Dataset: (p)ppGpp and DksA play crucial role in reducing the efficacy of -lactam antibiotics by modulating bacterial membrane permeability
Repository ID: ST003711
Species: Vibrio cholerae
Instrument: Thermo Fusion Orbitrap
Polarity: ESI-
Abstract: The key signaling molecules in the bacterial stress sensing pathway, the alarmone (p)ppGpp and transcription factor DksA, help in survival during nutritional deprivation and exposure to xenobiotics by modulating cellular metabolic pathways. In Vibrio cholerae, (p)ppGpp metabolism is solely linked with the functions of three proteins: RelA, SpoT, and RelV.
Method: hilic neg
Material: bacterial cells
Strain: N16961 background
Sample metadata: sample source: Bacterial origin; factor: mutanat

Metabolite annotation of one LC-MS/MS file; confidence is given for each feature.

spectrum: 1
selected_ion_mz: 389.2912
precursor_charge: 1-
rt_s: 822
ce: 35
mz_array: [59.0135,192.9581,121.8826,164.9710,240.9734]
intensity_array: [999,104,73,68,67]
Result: Composition C21H41O6-; not identified further.
Peaks:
- 59.0135 = C2H3O2-

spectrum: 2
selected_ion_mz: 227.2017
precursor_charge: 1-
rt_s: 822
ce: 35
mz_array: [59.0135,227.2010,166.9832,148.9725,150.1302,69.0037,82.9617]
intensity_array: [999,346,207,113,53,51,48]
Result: C14H27O2-; most likely C14H28O2 as [M-H]-. No structure assigned.
Peaks:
- 227.2010 = C14H27O2- (precursor)
- 59.0135 = C2H3O2-
Chance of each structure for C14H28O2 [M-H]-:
- Dodecyl acetate, CCCCCCCCCCCCOC(C)=O: 0.11
- Myristic acid, CCCCCCCCCCCCCC(=O)O: 0.10
- something else: 0.79

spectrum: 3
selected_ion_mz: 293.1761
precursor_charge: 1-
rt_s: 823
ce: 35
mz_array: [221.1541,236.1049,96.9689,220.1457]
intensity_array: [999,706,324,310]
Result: Composition C17H25O4-; not identified further.
Peaks:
- 236.1049 = C13H16O4-•
- 221.1541 = C14H21O2- (loss of C3H4O2)
- 220.1457 = C14H20O2-•

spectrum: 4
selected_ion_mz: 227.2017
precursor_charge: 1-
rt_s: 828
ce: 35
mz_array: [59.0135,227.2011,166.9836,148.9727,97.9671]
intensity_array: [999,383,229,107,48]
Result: C14H27O2-; most likely C14H28O2 as [M-H]-. No structure assigned.
Peaks:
- 227.2011 = C14H27O2- (precursor)
- 59.0135 = C2H3O2-
Chance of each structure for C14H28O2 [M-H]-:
- Dodecyl acetate, CCCCCCCCCCCCOC(C)=O: 0.11
- Myristic acid, CCCCCCCCCCCCCC(=O)O: 0.10
- something else: 0.79

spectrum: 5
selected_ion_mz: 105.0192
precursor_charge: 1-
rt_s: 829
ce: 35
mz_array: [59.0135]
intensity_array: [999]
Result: Composition C3H5O4-; not identified further.
Peaks:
- 59.0135 = C2H3O2- (loss of CH2O2)

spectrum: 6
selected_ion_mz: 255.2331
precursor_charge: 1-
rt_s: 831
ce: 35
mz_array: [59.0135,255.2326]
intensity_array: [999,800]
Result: Composition C16H31O2-; not identified further.
Peaks:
- 255.2326 = C16H31O2- (precursor)
- 59.0135 = C2H3O2-
Chance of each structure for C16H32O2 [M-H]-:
- Tetradecyl acetate, CCCCCCCCCCCCCCOC(C)=O: 0.25
- tetradecan-2-yl acetate, CCCCCCCCCCCCC(C)OC(C)=O: 0.05
- tetradecan-5-yl acetate, CCCCCCCCCC(CCCC)OC(C)=O: 0.04
- tetradecan-6-yl acetate, CCCCCCCCC(CCCCC)OC(C)=O: 0.03
- something else: 0.63

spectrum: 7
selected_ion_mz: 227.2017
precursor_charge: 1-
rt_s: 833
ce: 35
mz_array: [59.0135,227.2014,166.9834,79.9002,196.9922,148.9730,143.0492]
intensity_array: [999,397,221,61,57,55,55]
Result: C14H27O2-; most likely C14H28O2 as [M-H]-. No structure assigned.
Peaks:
- 227.2014 = C14H27O2- (precursor)
- 59.0135 = C2H3O2-
Chance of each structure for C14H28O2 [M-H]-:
- Dodecyl acetate, CCCCCCCCCCCCOC(C)=O: 0.11
- Myristic acid, CCCCCCCCCCCCCC(=O)O: 0.10
- something else: 0.79

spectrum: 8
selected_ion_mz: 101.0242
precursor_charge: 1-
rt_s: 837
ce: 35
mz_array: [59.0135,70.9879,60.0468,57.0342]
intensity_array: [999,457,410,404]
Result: Composition C4H5O3-; not identified further.
Peaks:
- 59.0135 = C2H3O2- (loss of C2H2O)
- 57.0342 = C3H5O- (loss of CO2)

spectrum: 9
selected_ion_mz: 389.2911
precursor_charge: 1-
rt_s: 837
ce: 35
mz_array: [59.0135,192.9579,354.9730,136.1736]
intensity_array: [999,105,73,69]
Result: Composition C21H41O6-; not identified further.
Peaks:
- 59.0135 = C2H3O2-

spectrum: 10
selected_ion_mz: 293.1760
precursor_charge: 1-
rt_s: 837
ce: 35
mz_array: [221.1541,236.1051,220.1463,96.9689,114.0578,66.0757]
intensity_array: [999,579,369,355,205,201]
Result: Composition C17H25O4-; not identified further.
Peaks:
- 236.1051 = C13H16O4-•
- 221.1541 = C14H21O2- (loss of C3H4O2)
- 220.1463 = C14H20O2-•

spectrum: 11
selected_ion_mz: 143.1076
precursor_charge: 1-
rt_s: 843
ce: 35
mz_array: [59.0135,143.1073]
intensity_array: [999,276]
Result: C8H15O2-; most likely C8H16O2 as [M-H]-. No structure assigned.
Peaks:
- 143.1073 = C8H15O2- (precursor)
- 59.0135 = C2H3O2- (loss of C6H12)
Chance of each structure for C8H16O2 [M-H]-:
- Hexyl acetate, CCCCCCOC(C)=O: 0.25
- something else: 0.75

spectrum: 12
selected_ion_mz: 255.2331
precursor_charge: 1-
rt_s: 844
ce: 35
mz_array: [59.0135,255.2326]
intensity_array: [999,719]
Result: C16H31O2-; most likely C16H32O2 as [M-H]-. No structure assigned.
Peaks:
- 255.2326 = C16H31O2- (precursor)
- 59.0135 = C2H3O2-
Chance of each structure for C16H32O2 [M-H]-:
- Palmitic acid, CCCCCCCCCCCCCCCC(=O)O: 0.30
- Tetradecyl acetate, CCCCCCCCCCCCCCOC(C)=O: 0.07
- something else: 0.63

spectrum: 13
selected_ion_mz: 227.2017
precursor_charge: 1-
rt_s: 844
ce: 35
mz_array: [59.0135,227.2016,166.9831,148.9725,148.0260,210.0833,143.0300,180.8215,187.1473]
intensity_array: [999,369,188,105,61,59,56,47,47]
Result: C14H27O2-; most likely C14H28O2 as [M-H]-. No structure assigned.
Peaks:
- 227.2016 = C14H27O2- (precursor)
- 59.0135 = C2H3O2-
Chance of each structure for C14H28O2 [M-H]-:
- Dodecyl acetate, CCCCCCCCCCCCOC(C)=O: 0.11
- Myristic acid, CCCCCCCCCCCCCC(=O)O: 0.10
- something else: 0.79

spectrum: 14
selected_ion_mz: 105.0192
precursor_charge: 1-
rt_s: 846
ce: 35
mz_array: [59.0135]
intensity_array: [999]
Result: Composition C3H5O4-; not identified further.
Peaks:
- 59.0135 = C2H3O2- (loss of CH2O2)

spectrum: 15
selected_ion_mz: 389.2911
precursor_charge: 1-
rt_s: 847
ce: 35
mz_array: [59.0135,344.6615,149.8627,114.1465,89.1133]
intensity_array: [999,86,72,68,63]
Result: Composition C21H41O6-; not identified further.
Peaks:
- 59.0135 = C2H3O2-

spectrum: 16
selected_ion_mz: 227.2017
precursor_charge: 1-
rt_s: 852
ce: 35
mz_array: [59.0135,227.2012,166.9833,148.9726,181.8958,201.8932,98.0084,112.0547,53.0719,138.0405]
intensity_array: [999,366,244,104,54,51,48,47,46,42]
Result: C14H27O2-; most likely C14H28O2 as [M-H]-. No structure assigned.
Peaks:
- 227.2012 = C14H27O2- (precursor)
- 59.0135 = C2H3O2-
Chance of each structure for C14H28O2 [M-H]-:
- Dodecyl acetate, CCCCCCCCCCCCOC(C)=O: 0.11
- Myristic acid, CCCCCCCCCCCCCC(=O)O: 0.10
- something else: 0.79

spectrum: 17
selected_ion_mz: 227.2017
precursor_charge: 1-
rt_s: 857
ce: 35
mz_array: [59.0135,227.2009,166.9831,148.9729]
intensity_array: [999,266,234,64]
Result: C14H27O2-; most likely C14H28O2 as [M-H]-. No structure assigned.
Peaks:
- 227.2009 = C14H27O2- (precursor)
- 59.0135 = C2H3O2-
Chance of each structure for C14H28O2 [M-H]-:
- Dodecyl acetate, CCCCCCCCCCCCOC(C)=O: 0.11
- Myristic acid, CCCCCCCCCCCCCC(=O)O: 0.10
- something else: 0.79

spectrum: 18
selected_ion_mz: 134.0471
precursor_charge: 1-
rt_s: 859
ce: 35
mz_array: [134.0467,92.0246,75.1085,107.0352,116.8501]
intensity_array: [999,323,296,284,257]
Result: Composition C5H4N5-; not identified further.
Peaks:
- 134.0467 = C5H4N5- (precursor)
- 107.0352 = C4H3N4- (loss of HCN)
- 92.0246 = C4H2N3- (loss of CH2N2)

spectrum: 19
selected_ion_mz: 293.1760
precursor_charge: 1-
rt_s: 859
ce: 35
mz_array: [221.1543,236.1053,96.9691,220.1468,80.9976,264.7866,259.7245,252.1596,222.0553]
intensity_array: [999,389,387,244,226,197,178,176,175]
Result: Composition C17H25O4-; not identified further.
Peaks:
- 236.1053 = C13H16O4-•
- 221.1543 = C14H21O2- (loss of C3H4O2)
- 220.1468 = C14H20O2-•
- 80.9976 = C4HO2-

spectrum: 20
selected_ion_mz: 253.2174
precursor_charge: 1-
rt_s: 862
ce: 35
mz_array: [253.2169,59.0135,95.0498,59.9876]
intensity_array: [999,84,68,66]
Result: Composition C16H29O2-; not identified further.
Peaks:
- 253.2169 = C16H29O2- (precursor)
- 95.0498 = C6H7O-
- 59.0135 = C2H3O2-

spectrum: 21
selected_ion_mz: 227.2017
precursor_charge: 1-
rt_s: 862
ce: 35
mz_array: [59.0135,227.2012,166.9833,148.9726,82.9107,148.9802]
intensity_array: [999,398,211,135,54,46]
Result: C14H27O2-; most likely C14H28O2 as [M-H]-. No structure assigned.
Peaks:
- 227.2012 = C14H27O2- (precursor)
- 59.0135 = C2H3O2-
Chance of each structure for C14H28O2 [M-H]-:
- Dodecyl acetate, CCCCCCCCCCCCOC(C)=O: 0.11
- Myristic acid, CCCCCCCCCCCCCC(=O)O: 0.10
- something else: 0.79

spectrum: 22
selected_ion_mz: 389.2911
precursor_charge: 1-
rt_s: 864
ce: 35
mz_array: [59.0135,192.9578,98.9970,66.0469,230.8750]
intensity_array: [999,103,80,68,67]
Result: Composition C21H41O6-; not identified further.
Peaks:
- 59.0135 = C2H3O2-

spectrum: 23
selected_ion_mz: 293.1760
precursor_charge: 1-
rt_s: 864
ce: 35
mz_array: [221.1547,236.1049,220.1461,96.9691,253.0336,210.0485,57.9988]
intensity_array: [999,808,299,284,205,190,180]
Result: Composition C17H25O4-; not identified further.
Peaks:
- 236.1049 = C13H16O4-•
- 221.1547 = C14H21O2- (loss of C3H4O2)
- 220.1461 = C14H20O2-•

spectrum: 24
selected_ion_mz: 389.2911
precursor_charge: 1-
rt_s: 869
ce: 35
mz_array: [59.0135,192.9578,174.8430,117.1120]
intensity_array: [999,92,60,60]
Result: Composition C21H41O6-; not identified further.
Peaks:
- 59.0135 = C2H3O2-

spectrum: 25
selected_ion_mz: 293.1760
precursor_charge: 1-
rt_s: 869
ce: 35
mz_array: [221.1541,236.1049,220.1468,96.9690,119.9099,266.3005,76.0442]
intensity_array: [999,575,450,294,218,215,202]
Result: Composition C17H25O4-; not identified further.
Peaks:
- 236.1049 = C13H16O4-•
- 221.1541 = C14H21O2- (loss of C3H4O2)
- 220.1468 = C14H20O2-•
